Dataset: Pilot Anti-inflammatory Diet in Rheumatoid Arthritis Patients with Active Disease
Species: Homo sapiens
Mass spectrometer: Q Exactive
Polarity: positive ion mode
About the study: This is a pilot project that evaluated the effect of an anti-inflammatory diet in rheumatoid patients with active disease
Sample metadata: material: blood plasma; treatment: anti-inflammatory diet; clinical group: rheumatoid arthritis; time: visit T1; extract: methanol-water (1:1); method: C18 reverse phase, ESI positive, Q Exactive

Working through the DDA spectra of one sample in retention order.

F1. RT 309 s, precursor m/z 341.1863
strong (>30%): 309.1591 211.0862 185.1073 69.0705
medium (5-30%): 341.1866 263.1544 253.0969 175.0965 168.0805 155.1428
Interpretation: Likely formula C20H24N2O3 ([M+H]+, ion C20H25N2O3+). Estimated probability 0.99.
Peak assignments: 341.1866 = C20H25N2O3+ precursor; 309.1591 = C19H21N2O2+ loss of CH4O; 263.1544 = C18H19N2+ loss of C2H6O3; 253.0969 = C15H13N2O2+ loss of C5H12O; 211.0862 = C13H11N2O+; 185.1073 = C12H13N2+; 168.0805 = C12H10N+; 155.1428 = C10H19O+; 69.0705 = C5H9+
Structure candidates for C20H24N2O3 [M+H]+, most likely first: 8-(N-anilinoanilino)-8-oxooctanoic acid, O=C(O)CCCCCCC(=O)N(Nc1ccccc1)c1ccccc1, p=13%; CCCCC(C(=O)OC)C(=O)N(Nc1ccccc1)c1ccccc1 (in silico), p=8%; something else, p=79%

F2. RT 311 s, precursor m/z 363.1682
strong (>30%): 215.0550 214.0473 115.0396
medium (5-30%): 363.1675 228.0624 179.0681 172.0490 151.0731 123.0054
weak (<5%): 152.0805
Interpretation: Likely formula C20H24N2O3 ([M+Na]+, ion C20H24N2NaO3+). Class: Benzene and substituted derivatives. Estimated probability 0.95.
Peak assignments: 363.1675 = C20H24N2NaO3+ precursor; 228.0624 = C11H11NNaO3+; 215.0550 = C10H10NNaO3+•; 214.0473 = C10H9NNaO3+; 179.0681 = C8H12NaO3+; 172.0490 = C9H9NaO2+•; 151.0731 = C7H12NaO2+; 123.0054 = C4H4NaO3+; 115.0396 = C5H7O3+
Structure candidates for C20H24N2O3 [M+Na]+, most likely first: CCCCC(C(=O)OC)C(=O)N(Nc1ccccc1)c1ccccc1 (in silico), p=7%; 2-[anilino(phenyl)carbamoyl]-2-methylhexanoic acid, CCCCC(C)(C(=O)O)C(=O)N(Nc1ccccc1)c1ccccc1, p=4%; something else, p=89%

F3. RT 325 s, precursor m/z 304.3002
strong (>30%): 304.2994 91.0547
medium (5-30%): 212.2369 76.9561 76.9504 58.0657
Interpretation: Composition C21H38N+; not identified further. Class: Benzene and substituted derivatives. Estimated probability 1.00.
Peak assignments: 304.2994 = C21H38N+ precursor; 212.2369 = C14H30N+ loss of C7H8; 91.0547 = C7H7+; 58.0657 = C3H8N+

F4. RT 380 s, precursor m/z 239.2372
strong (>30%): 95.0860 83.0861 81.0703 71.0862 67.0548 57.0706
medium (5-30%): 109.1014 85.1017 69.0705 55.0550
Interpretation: Composition C16H31O+; not identified further. Class: Fatty Acyls. Estimated probability 1.00.
Peak assignments: 109.1014 = C8H13+; 95.0860 = C7H11+; 85.1017 = C6H13+; 83.0861 = C6H11+; 81.0703 = C6H9+; 71.0862 = C5H11+; 69.0705 = C5H9+; 67.0548 = C5H7+; 57.0706 = C4H9+; 55.0550 = C4H7+

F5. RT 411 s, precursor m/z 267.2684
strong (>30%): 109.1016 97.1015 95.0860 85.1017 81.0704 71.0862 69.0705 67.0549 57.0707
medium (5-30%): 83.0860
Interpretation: Composition C18H35O+; not identified further. Class: Fatty Acyls. Estimated probability 1.00.
Peak assignments: 109.1016 = C8H13+; 97.1015 = C7H13+; 95.0860 = C7H11+; 85.1017 = C6H13+; 83.0860 = C6H11+; 81.0704 = C6H9+; 71.0862 = C5H11+; 69.0705 = C5H9+; 67.0549 = C5H7+; 57.0707 = C4H9+

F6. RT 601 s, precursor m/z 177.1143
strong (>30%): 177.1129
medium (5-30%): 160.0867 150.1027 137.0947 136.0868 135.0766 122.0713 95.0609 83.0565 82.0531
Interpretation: Composition C9H13N4+; not identified further. Estimated probability 1.00.
Peak assignments: 177.1129 = C9H13N4+ precursor; 160.0867 = C9H10N3+ loss of NH3; 150.1027 = C8H12N3+ loss of HCN; 137.0947 = C7H11N3+•; 136.0868 = C7H10N3+ loss of C2H3N; 122.0713 = C6H8N3+ loss of C3H5N; 95.0609 = C5H7N2+ loss of C4H6N2
